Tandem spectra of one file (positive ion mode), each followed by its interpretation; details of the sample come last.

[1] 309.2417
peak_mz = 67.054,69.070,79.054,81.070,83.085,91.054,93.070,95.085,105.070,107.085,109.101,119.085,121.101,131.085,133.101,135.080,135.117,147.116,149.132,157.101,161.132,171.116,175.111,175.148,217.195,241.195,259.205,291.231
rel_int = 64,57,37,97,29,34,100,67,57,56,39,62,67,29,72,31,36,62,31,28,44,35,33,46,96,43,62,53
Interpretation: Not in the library, but it fragments like FA 20:3 offset by +1.9793 = +O -CH2. That gives C19H32O3 ([M+H]+). Treat the relationship as a lead only. Retention time: 6.1 min.
Annotated peaks: 67.054 C5H7+; 69.070 C5H9+; 79.054 C6H7+; 81.070 C6H9+; 83.085 C6H11+; 91.054 C7H7+; 93.070 C7H9+; 95.085 C7H11+; 105.070 C8H9+; 107.085 C8H11+; 109.101 C8H13+; 119.085 C9H11+; 131.085 C10H11+; 133.101 C10H13+; 135.080 C9H11O+; 135.117 C10H15+; 147.116 C11H15+; 149.132 C11H17+; 175.148 C13H19+; 291.231 C19H31O2+

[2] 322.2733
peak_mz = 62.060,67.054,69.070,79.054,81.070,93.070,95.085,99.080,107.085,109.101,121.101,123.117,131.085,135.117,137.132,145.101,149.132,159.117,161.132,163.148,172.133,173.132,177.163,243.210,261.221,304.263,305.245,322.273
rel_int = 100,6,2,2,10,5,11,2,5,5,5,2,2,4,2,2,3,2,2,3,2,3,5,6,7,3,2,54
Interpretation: Composition C20H36NO2+; not identified further. Likely class: Organonitrogen compounds. Estimated probability 1.00. Retention time: 6.1 min.
Annotated peaks: 62.060 C2H8NO+; 67.054 C5H7+; 81.070 C6H9+; 93.070 C7H9+; 95.085 C7H11+; 107.085 C8H11+; 109.101 C8H13+; 177.163 C13H21+; 243.210 C18H27+; 261.221 C18H29O+; 322.273 C20H36NO2+ (precursor)

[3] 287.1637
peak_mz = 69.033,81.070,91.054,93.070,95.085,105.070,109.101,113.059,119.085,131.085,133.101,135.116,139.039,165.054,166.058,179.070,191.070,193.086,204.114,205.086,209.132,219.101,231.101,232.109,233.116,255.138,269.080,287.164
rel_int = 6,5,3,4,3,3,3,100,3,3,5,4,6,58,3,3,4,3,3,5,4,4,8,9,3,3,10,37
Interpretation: Composition C18H23O3+; not identified further. Estimated probability 0.99. Retention time: 6.0 min.
Annotated peaks: 69.033 C4H5O+; 81.070 C6H9+; 93.070 C7H9+; 113.059 C6H9O2+; 133.101 C10H13+; 139.039 C7H7O3+; 165.054 C9H9O3+; 191.070 C11H11O3+; 205.086 C12H13O3+; 231.101 C14H15O3+; 287.164 C18H23O3+ (precursor)

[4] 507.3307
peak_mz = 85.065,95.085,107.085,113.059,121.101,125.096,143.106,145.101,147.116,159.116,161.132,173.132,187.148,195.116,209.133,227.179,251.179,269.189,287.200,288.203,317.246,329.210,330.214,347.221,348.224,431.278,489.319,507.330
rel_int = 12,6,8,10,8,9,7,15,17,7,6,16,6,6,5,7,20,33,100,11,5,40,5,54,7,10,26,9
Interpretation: Composition C29H47O7+; not identified further. Estimated probability 1.00. Retention time: 6.1 min.
Annotated peaks: 85.065 C5H9O+; 95.085 C7H11+; 107.085 C8H11+; 113.059 C6H9O2+; 125.096 C8H13O+; 143.106 C8H15O2+; 145.101 C11H13+; 147.116 C11H15+; 159.116 C12H15+; 161.132 C12H17+; 173.132 C13H17+; 187.148 C14H19+; 195.116 C15H15+; 209.133 C16H17+; 227.179 C17H23+; 251.179 C19H23+; 269.189 C19H25O+; 287.200 C19H27O2+; 317.246 C21H33O2+; 329.210 C21H29O3+; 347.221 C21H31O4+; 431.278 C26H39O5+; 489.319 C29H45O6+; 507.330 C29H47O7+ (precursor)

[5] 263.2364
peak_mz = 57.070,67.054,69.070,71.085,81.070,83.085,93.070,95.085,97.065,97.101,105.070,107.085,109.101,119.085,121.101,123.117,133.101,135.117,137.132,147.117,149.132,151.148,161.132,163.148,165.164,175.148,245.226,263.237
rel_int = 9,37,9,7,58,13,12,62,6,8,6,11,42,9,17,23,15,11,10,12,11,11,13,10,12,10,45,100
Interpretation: Composition C18H31O+; not identified further. Likely class: Fatty Acyls. Estimated probability 1.00. Retention time: 6.0 min.
Annotated peaks: 57.070 C4H9+; 67.054 C5H7+; 69.070 C5H9+; 71.085 C5H11+; 81.070 C6H9+; 83.085 C6H11+; 93.070 C7H9+; 95.085 C7H11+; 97.065 C6H9O+; 97.101 C7H13+; 105.070 C8H9+; 107.085 C8H11+; 109.101 C8H13+; 119.085 C9H11+; 123.117 C9H15+; 133.101 C10H13+; 135.117 C10H15+; 137.132 C10H17+; 147.117 C11H15+; 149.132 C11H17+; 151.148 C11H19+; 161.132 C12H17+; 163.148 C12H19+; 165.164 C12H21+; 175.148 C13H19+; 245.226 C18H29+; 263.237 C18H31O+ (precursor)

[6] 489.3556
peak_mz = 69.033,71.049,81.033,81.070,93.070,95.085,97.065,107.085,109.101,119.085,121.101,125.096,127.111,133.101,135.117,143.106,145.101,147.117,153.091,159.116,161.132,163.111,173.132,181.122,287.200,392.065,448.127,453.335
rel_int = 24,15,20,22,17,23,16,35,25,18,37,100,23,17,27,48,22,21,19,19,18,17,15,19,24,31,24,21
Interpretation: Composition C30H49O5+; not identified further. Likely class: Prenol lipids. Estimated probability 1.00. Retention time: 6.1 min.
Annotated peaks: 69.033 C4H5O+; 71.049 C4H7O+; 81.033 C5H5O+; 81.070 C6H9+; 93.070 C7H9+; 95.085 C7H11+; 97.065 C6H9O+; 107.085 C8H11+; 109.101 C8H13+; 119.085 C9H11+; 125.096 C8H13O+; 127.111 C8H15O+; 133.101 C10H13+; 135.117 C10H15+; 143.106 C8H15O2+; 145.101 C11H13+; 147.117 C11H15+; 153.091 C9H13O2+; 159.116 C12H15+; 161.132 C12H17+; 163.111 C11H15O+; 173.132 C13H17+; 181.122 C11H17O2+; 287.200 C19H27O2+; 453.335 C30H45O3+

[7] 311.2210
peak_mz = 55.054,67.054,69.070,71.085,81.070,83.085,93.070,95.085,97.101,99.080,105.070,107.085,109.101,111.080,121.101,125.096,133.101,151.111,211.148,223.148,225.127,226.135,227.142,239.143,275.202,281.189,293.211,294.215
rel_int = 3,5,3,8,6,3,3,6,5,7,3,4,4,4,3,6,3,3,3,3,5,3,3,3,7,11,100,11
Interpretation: C18H31O4+; most likely C18H30O4 as [M+H]+. No structure assigned. Estimated probability 0.72. Retention time: 6.0 min.
Annotated peaks: 67.054 C5H7+; 71.085 C5H11+; 81.070 C6H9+; 95.085 C7H11+; 97.101 C7H13+; 99.080 C6H11O+; 107.085 C8H11+; 111.080 C7H11O+; 125.096 C8H13O+; 293.211 C18H29O3+

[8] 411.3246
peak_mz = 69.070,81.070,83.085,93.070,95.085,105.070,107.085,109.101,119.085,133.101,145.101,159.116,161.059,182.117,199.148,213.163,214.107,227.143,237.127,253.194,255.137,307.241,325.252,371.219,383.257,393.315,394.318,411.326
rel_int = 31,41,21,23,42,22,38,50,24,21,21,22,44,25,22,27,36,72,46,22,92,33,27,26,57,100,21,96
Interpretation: Composition C28H43O2+; not identified further. Likely class: Steroids and steroid derivatives. Estimated probability 0.96. Retention time: 6.0 min.
Annotated peaks: 69.070 C5H9+; 81.070 C6H9+; 83.085 C6H11+; 93.070 C7H9+; 95.085 C7H11+; 105.070 C8H9+; 107.085 C8H11+; 109.101 C8H13+; 119.085 C9H11+; 133.101 C10H13+; 145.101 C11H13+; 159.116 C12H15+; 161.059 C10H9O2+; 199.148 C15H19+; 213.163 C16H21+; 227.143 C16H19O+; 253.194 C19H25+; 255.137 C17H19O2+; 307.241 C23H31+; 325.252 C23H33O+; 393.315 C28H41O+; 411.326 C28H43O2+ (precursor)

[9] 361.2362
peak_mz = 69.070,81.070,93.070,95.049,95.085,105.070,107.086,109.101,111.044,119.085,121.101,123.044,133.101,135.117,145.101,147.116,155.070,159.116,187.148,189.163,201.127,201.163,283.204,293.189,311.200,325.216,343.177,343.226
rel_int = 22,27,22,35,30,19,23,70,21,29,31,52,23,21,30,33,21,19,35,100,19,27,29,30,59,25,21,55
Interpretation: C22H33O4+; most likely C22H32O4 as [M+H]+. No structure assigned. Likely class: Prenol lipids. Estimated probability 0.77. Retention time: 6.1 min.
Annotated peaks: 69.070 C5H9+; 81.070 C6H9+; 93.070 C7H9+; 95.049 C6H7O+; 95.085 C7H11+; 105.070 C8H9+; 107.086 C8H11+; 109.101 C8H13+; 111.044 C6H7O2+; 119.085 C9H11+; 123.044 C7H7O2+; 133.101 C10H13+; 135.117 C10H15+; 145.101 C11H13+; 147.116 C11H15+; 155.070 C8H11O3+; 159.116 C12H15+; 187.148 C14H19+; 189.163 C14H21+; 201.127 C14H17O+; 201.163 C15H21+; 283.204 C20H27O+; 293.189 C21H25O+; 311.200 C21H27O2+; 325.216 C22H29O2+; 343.226 C22H31O3+

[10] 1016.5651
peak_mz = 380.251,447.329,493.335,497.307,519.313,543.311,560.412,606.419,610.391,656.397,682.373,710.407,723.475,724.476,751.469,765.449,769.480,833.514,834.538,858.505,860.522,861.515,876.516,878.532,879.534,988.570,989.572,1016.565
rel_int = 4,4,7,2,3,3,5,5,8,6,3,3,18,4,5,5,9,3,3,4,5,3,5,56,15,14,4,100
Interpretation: No confident match or formula. Retention time: 6.1 min.

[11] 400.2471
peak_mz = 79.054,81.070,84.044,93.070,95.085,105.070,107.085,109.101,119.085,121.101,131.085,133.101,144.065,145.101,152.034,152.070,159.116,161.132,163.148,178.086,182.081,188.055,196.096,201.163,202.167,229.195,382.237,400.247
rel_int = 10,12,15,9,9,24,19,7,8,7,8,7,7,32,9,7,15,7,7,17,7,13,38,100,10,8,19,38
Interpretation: Putatively Altersetin (C24H33NO4, [M+H]+): CC=CC=CC1C=CC2CC(C)CCC2C1(C)C(O)=C1C(=O)C(C(C)O)N=C1O Ambiguous: CC=CC=CC1C=CC2CC(C)CCC2C1(C)C(=O)c1c(O)[nH]c(C(C)O)c1O fits too. (Pyrrolines). Retention time: 6.0 min.
Annotated peaks: 79.054 C6H7+; 81.070 C6H9+; 84.044 C4H6NO+; 93.070 C7H9+; 95.085 C7H11+; 105.070 C8H9+; 107.085 C8H11+; 109.101 C8H13+; 119.085 C9H11+; 131.085 C10H11+; 133.101 C10H13+; 145.101 C11H13+; 152.034 C7H6NO3+; 152.070 C8H10NO2+; 159.116 C12H15+; 161.132 C12H17+; 163.148 C12H19+; 178.086 C10H12NO2+; 182.081 C9H12NO3+; 196.096 C10H14NO3+; 201.163 C15H21+; 382.237 C24H32NO3+; 400.247 C24H34NO4+ (precursor)

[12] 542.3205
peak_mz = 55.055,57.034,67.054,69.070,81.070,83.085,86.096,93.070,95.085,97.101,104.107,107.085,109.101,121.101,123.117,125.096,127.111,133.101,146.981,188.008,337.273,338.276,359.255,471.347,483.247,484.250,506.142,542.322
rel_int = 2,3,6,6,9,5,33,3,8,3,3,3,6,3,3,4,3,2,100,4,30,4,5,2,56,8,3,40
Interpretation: C26H50NNaO7P+; most likely C26H50NO7P as [M+Na]+. No structure assigned. Likely class: Glycerophospholipids. Estimated probability 0.96. Retention time: 6.1 min.
Annotated peaks: 67.054 C5H7+; 69.070 C5H9+; 81.070 C6H9+; 83.085 C6H11+; 86.096 C5H12N+; 95.085 C7H11+; 109.101 C8H13+; 146.981 C2H5NaO4P+; 188.008 C4H8NNaO4P+; 337.273 C21H37O3+; 359.255 C21H36NaO3+; 483.247 C23H41NaO7P+; 542.322 C26H50NNaO7P+ (precursor)

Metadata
Organism or sample type: Alternaria
Acquired on: Q Exactive
Material: fungal culture extract
Extract: ethyl acetate
Time: 3 weeks
Method: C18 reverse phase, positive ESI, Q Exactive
Project: Chemical and Genetic Fungal Diversity
